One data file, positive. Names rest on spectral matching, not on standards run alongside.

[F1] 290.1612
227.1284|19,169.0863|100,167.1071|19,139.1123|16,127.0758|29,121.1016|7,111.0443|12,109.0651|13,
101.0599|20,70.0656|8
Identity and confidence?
C13H24NO6+; most likely C13H20O6 as [M+NH4]+. No structure assigned. Estimated probability 0.91. RT 150 s.
Annotated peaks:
  227.1284 = C12H19O4+
  169.0863 = C9H13O3+
  167.1071 = C10H15O2+
  139.1123 = C9H15O+
  127.0758 = C7H11O2+
  121.1016 = C9H13+
  111.0443 = C6H7O2+
  109.0651 = C7H9O+
  101.0599 = C5H9O2+
Ranked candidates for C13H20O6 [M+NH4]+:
  5% 6,8-dioxotridecanedioic acid, O=C(O)CCCCC(=O)CC(=O)CCCCC(=O)O
  3% CCC1CC(=O)OC(C)CC(=O)OC(C)CC(=O)O1
  3% CC(C)(CC(=O)CC(=O)CC(C)(C)C(=O)O)C(=O)O (in silico)
  89% other

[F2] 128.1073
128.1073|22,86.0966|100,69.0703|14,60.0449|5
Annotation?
Ion formula C7H14NO+; adduct and structure open. Estimated probability 0.99. RT 168 s.
Annotated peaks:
  128.1073 = C7H14NO+ precursor
  86.0966 = C5H12N+
  69.0703 = C5H9+
  60.0449 = C2H6NO+
Ranked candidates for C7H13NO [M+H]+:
  30% N-pent-4-enylacetamide, C=CCCCNC(C)=O
  3% N-[(E)-pent-2-en-2-yl]acetamide, CCC=C(C)NC(C)=O
  67% other

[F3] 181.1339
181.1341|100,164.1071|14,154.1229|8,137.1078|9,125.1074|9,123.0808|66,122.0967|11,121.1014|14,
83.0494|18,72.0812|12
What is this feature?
Ion formula C10H17N2O+; adduct and structure open. Estimated probability 0.98. RT 172 s.
Annotated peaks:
  181.1341 = C10H17N2O+ precursor
  164.1071 = C10H14NO+
  154.1229 = C9H16NO+
  137.1078 = C8H13N2+
  125.1074 = C7H13N2+
  123.0808 = C8H11O+
  122.0967 = C8H12N+
  121.1014 = C9H13+
  83.0494 = C5H7O+
  72.0812 = C4H10N+

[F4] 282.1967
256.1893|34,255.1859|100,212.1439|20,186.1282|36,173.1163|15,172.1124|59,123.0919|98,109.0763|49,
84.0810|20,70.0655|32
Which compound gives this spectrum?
Ion formula C18H24N3+; adduct and structure open. Estimated probability 0.96. RT 174 s.
Annotated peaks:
  255.1859 = C17H23N2+
  212.1439 = C15H18N+
  186.1282 = C13H16N+
  172.1124 = C12H14N+
  123.0919 = C7H11N2+
  109.0763 = C6H9N2+
  84.0810 = C5H10N+
  70.0655 = C4H8N+

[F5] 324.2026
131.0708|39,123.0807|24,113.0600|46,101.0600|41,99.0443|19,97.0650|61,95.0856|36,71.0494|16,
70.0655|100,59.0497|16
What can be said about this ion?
Ion formula C14H30NO7+; adduct and structure open. Estimated probability 0.98. RT 168 s.
Annotated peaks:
  131.0708 = C6H11O3+
  123.0807 = C8H11O+
  113.0600 = C6H9O2+
  101.0600 = C5H9O2+
  99.0443 = C5H7O2+
  97.0650 = C6H9O+
  95.0856 = C7H11+
  71.0494 = C4H7O+
  59.0497 = C3H7O+

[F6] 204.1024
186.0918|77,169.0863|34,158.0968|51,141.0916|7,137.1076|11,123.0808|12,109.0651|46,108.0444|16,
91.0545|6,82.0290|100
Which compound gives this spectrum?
Ion formula C12H14NO2+; adduct and structure open. Estimated probability 0.92. RT 155 s.
Annotated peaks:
  186.0918 = C12H12NO+
  158.0968 = C11H12N+
  123.0808 = C8H11O+
  109.0651 = C7H9O+
  108.0444 = C6H6NO+
  91.0545 = C7H7+
  82.0290 = C4H4NO+

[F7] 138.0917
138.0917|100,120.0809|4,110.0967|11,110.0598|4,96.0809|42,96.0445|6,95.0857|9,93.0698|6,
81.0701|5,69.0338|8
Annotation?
Ion formula C8H12NO+; adduct and structure open. Estimated probability 0.99. RT 159 s.
Annotated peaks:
  138.0917 = C8H12NO+ precursor
  120.0809 = C8H10N+
  110.0967 = C7H12N+
  110.0598 = C6H8NO+
  96.0809 = C6H10N+
  96.0445 = C5H6NO+
  95.0857 = C7H11+
  93.0698 = C7H9+
  81.0701 = C6H9+
  69.0338 = C4H5O+

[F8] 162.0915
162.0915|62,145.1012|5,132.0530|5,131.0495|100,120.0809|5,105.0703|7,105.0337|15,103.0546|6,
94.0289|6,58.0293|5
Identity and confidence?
Ion formula C10H12NO+; adduct and structure open. Estimated probability 1.00. RT 159 s.
Annotated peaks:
  162.0915 = C10H12NO+ precursor
  131.0495 = C9H7O+
  120.0809 = C8H10N+
  105.0703 = C8H9+
  105.0337 = C7H5O+
  103.0546 = C8H7+
  94.0289 = C5H4NO+
  58.0293 = C2H4NO+

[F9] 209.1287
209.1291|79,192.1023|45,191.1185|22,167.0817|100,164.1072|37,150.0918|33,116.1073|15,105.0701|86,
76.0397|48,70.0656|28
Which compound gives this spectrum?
Ion formula C11H17N2O2+; adduct and structure open. Estimated probability 0.98. RT 163 s.
Annotated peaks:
  209.1291 = C11H17N2O2+ precursor
  192.1023 = C11H14NO2+
  191.1185 = C11H15N2O+
  167.0817 = C8H11N2O2+
  164.1072 = C10H14NO+
  150.0918 = C9H12NO+
  116.1073 = C6H14NO+
  105.0701 = C8H9+
  76.0397 = C2H6NO2+
  70.0656 = C4H8N+

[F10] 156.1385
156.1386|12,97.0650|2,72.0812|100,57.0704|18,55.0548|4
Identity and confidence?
C9H18NO+; most likely C9H17NO as [M+H]+. No structure assigned. Estimated probability 0.71. RT 193 s.
Annotated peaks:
  156.1386 = C9H18NO+ precursor
  72.0812 = C4H10N+
  57.0704 = C4H9+

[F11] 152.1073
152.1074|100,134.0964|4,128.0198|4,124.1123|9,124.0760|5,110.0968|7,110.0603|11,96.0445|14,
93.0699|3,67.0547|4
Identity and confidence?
Ion formula C9H14NO+; adduct and structure open. Estimated probability 0.99. RT 185 s.
Annotated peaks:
  152.1074 = C9H14NO+ precursor
  134.0964 = C9H12N+
  124.1123 = C8H14N+
  124.0760 = C7H10NO+
  110.0968 = C7H12N+
  110.0603 = C6H8NO+
  96.0445 = C5H6NO+
  93.0699 = C7H9+
  67.0547 = C5H7+

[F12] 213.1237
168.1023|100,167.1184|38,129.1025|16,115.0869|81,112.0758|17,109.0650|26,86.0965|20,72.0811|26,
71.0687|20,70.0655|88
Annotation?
C10H17N2O3+; most likely C10H16N2O3 as [M+H]+. No structure assigned. Estimated probability 0.87. RT 147 s.
Annotated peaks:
  168.1023 = C9H14NO2+
  167.1184 = C9H15N2O+
  129.1025 = C6H13N2O+
  115.0869 = C5H11N2O+
  112.0758 = C6H10NO+
  109.0650 = C7H9O+
  86.0965 = C5H12N+
  72.0811 = C4H10N+
  70.0655 = C4H8N+
Ranked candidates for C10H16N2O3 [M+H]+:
  12% Pro-Pro, O=C(O)C1CCCN1C(=O)C1CCCN1
  4% CC(=O)CCC(=O)NC1CCCNC1=O (in silico)
  84% other

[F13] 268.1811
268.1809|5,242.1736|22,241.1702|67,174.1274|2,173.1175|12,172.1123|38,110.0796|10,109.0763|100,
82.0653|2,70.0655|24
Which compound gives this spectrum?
Ion formula C17H22N3+; adduct and structure open. Estimated probability 0.99. RT 161 s.
Annotated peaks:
  268.1809 = C17H22N3+ precursor
  241.1702 = C16H21N2+
  172.1123 = C12H14N+
  109.0763 = C6H9N2+
  70.0655 = C4H8N+

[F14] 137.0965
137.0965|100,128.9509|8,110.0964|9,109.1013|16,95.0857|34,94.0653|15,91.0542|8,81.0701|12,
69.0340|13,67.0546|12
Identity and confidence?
Ion formula C9H13O+; adduct and structure open. Estimated probability 1.00. RT 197 s.
Annotated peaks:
  137.0965 = C9H13O+ precursor
  109.1013 = C8H13+
  95.0857 = C7H11+
  91.0542 = C7H7+
  81.0701 = C6H9+
  69.0340 = C4H5O+
  67.0546 = C5H7+
Ranked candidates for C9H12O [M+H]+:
  5% 4-Ethyl-2-methylphenol, CCc1ccc(O)c(C)c1
  4% 2-Ethyl-6-methylphenol, CCc1cccc(C)c1O
  4% Cc1ccc(C(C)O)cc1
  3% 2-Ethyl-4-methylphenol, CCc1cc(C)ccc1O
  84% other

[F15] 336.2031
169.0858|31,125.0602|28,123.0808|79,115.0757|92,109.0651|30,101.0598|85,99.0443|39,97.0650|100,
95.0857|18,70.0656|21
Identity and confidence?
Ion formula C15H30NO7+; adduct and structure open. Estimated probability 0.98. RT 172 s.
Annotated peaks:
  169.0858 = C9H13O3+
  125.0602 = C7H9O2+
  123.0808 = C8H11O+
  115.0757 = C6H11O2+
  109.0651 = C7H9O+
  101.0598 = C5H9O2+
  99.0443 = C5H7O2+
  97.0650 = C6H9O+
  95.0857 = C7H11+

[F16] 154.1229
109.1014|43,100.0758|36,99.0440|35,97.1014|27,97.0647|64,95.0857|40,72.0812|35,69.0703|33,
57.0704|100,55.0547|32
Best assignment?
Ion formula C9H16NO+; adduct and structure open. Estimated probability 0.99. RT 198 s.
Annotated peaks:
  109.1014 = C8H13+
  100.0758 = C5H10NO+
  97.1014 = C7H13+
  97.0647 = C6H9O+
  95.0857 = C7H11+
  72.0812 = C4H10N+
  69.0703 = C5H9+
  57.0704 = C4H9+
  55.0547 = C4H7+

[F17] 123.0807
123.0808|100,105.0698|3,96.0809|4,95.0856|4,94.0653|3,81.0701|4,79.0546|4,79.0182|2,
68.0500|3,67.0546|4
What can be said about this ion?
C8H11O+; most likely C8H10O as [M+H]+. No structure assigned. Estimated probability 0.95. RT 154 s.
Annotated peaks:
  123.0808 = C8H11O+ precursor
  105.0698 = C8H9+
  95.0856 = C7H11+
  81.0701 = C6H9+
  79.0546 = C6H7+
  79.0182 = C5H3O+
  67.0546 = C5H7+

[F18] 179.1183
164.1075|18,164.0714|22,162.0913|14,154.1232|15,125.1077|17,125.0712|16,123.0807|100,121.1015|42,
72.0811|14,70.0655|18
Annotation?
Ion formula C10H15N2O+; adduct and structure open. Estimated probability 0.93. RT 161 s.
Annotated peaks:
  162.0913 = C10H12NO+
  125.1077 = C7H13N2+
  125.0712 = C6H9N2O+
  123.0807 = C8H11O+
  121.1015 = C9H13+
  72.0811 = C4H10N+
  70.0655 = C4H8N+

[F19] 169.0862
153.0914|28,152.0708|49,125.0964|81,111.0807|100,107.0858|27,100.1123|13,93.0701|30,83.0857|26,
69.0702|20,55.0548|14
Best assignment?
Ion formula C9H13O3+; adduct and structure open. Estimated probability 0.99. RT 159 s.
Annotated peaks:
  125.0964 = C8H13O+
  111.0807 = C7H11O+
  107.0858 = C8H11+
  93.0701 = C7H9+
  83.0857 = C6H11+
  69.0702 = C5H9+
  55.0548 = C4H7+

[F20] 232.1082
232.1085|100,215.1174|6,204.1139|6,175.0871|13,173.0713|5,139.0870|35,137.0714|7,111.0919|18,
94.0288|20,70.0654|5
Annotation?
C12H14N3O2+; most likely C12H13N3O2 as [M+H]+. No structure assigned. Estimated probability 0.95. RT 146 s.
Annotated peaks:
  232.1085 = C12H14N3O2+ precursor
  204.1139 = C11H14N3O+
  175.0871 = C10H11N2O+
  173.0713 = C10H9N2O+
  139.0870 = C7H11N2O+
  137.0714 = C7H9N2O+
  111.0919 = C6H11N2+
  94.0288 = C5H4NO+
  70.0654 = C4H8N+

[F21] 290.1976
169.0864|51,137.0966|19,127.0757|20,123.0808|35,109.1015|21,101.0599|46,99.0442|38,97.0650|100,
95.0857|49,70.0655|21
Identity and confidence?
Ion formula C14H28NO5+; adduct and structure open. Estimated probability 0.95. RT 193 s.
Annotated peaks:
  137.0966 = C9H13O+
  127.0757 = C7H11O2+
  123.0808 = C8H11O+
  109.1015 = C8H13+
  101.0599 = C5H9O2+
  99.0442 = C5H7O2+
  97.0650 = C6H9O+
  95.0857 = C7H11+

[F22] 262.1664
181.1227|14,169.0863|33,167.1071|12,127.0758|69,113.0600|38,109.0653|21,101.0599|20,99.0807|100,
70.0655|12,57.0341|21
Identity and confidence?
C12H24NO5+; most likely C12H20O5 as [M+NH4]+. No structure assigned. Estimated probability 0.95. RT 176 s.
Annotated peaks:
  181.1227 = C11H17O2+
  169.0863 = C9H13O3+
  167.1071 = C10H15O2+
  127.0758 = C7H11O2+
  113.0600 = C6H9O2+
  109.0653 = C7H9O+
  101.0599 = C5H9O2+
  99.0807 = C6H11O+
  57.0341 = C3H5O+

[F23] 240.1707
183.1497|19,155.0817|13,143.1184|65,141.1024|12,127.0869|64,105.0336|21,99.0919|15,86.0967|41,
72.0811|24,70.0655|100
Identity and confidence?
Ion formula C12H22N3O2+; adduct and structure open. Class: Carboxylic acids and derivatives. Estimated probability 0.98. RT 147 s.
Annotated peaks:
  183.1497 = C10H19N2O+
  155.0817 = C7H11N2O2+
  143.1184 = C7H15N2O+
  141.1024 = C7H13N2O+
  127.0869 = C6H11N2O+
  105.0336 = C7H5O+
  99.0919 = C5H11N2+
  86.0967 = C5H12N+
  72.0811 = C4H10N+
  70.0655 = C4H8N+

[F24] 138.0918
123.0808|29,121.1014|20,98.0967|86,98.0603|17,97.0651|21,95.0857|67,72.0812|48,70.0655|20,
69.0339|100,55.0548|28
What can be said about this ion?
Ion formula C8H12NO+; adduct and structure open. Estimated probability 0.96. RT 184 s.
Annotated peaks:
  98.0603 = C5H8NO+
  97.0651 = C6H9O+
  95.0857 = C7H11+
  72.0812 = C4H10N+
  70.0655 = C4H8N+
  69.0339 = C4H5O+
  55.0548 = C4H7+

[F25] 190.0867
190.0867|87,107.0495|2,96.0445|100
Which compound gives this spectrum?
Ion formula C11H12NO2+; adduct and structure open. Estimated probability 0.97. RT 194 s.
Annotated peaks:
  190.0867 = C11H12NO2+ precursor
  96.0445 = C5H6NO+

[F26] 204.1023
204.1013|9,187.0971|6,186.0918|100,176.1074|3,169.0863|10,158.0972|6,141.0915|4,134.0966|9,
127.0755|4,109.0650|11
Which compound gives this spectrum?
C12H14NO2+; most likely C12H13NO2 as [M+H]+. No structure assigned. Estimated probability 0.76. RT 177 s.
Annotated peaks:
  204.1013 = C12H14NO2+ precursor
  186.0918 = C12H12NO+
  158.0972 = C11H12N+
  134.0966 = C9H12N+
  109.0650 = C7H9O+
Ranked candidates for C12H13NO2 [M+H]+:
  25% 3-[(phenylamino)methylidene]pentane-2,4-dione, CC(=O)C(=CNc1ccccc1)C(C)=O
  75% other

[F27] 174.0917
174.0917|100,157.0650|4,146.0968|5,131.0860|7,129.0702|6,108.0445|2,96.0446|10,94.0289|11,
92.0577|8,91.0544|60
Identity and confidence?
Ion formula C11H12NO+; adduct and structure open. Estimated probability 1.00. RT 192 s.
Annotated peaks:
  174.0917 = C11H12NO+ precursor
  157.0650 = C11H9O+
  146.0968 = C10H12N+
  131.0860 = C10H11+
  129.0702 = C10H9+
  96.0446 = C5H6NO+
  94.0289 = C5H4NO+
  91.0544 = C7H7+

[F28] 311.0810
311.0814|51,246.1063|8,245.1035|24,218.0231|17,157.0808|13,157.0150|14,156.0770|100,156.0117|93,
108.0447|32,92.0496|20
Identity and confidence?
Neutral formula C12H14N4O4S ([M+H]+); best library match Sulfadimethoxine, SMILES COc1cc(NS(=O)(=O)c2ccc(N)cc2)nc(OC)n1. Ambiguous: Sulfadoxine (COc1ncnc(NS(=O)(=O)c2ccc(N)cc2)c1OC) fits too. Class: Benzenoids > Benzene and substituted derivatives. RT 204 s.
Annotated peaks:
  311.0814 = C12H15N4O4S+ precursor
  245.1035 = C12H13N4O2+
  218.0231 = C6H8N3O4S+
  156.0770 = C6H10N3O2+
  156.0117 = C6H6NO2S+
  108.0447 = C6H6NO+
  92.0496 = C6H6N+

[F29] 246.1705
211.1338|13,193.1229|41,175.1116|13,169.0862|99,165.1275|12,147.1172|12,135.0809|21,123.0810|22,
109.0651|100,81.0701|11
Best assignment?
Ion formula C12H24NO4+; adduct and structure open. Estimated probability 1.00. RT 177 s.
Annotated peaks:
  211.1338 = C12H19O3+
  193.1229 = C12H17O2+
  175.1116 = C12H15O+
  169.0862 = C9H13O3+
  165.1275 = C11H17O+
  147.1172 = C11H15+
  135.0809 = C9H11O+
  123.0810 = C8H11O+
  109.0651 = C7H9O+
  81.0701 = C6H9+

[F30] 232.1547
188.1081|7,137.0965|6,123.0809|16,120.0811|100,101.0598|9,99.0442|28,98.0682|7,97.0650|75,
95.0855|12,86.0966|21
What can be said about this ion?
Ion formula C11H22NO4+; adduct and structure open. Estimated probability 1.00. RT 192 s.
Annotated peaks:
  137.0965 = C9H13O+
  123.0809 = C8H11O+
  101.0598 = C5H9O2+
  99.0442 = C5H7O2+
  97.0650 = C6H9O+
  95.0855 = C7H11+

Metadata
Sample origin: Homo sapiens
Acquired on: Q Exactive
Treatment: hydrogen peroxide bleaching
Method: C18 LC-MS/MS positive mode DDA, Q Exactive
Material: tooth crown (enamel and dentin)
Title: phase 3 300 human teeth samples
Keywords: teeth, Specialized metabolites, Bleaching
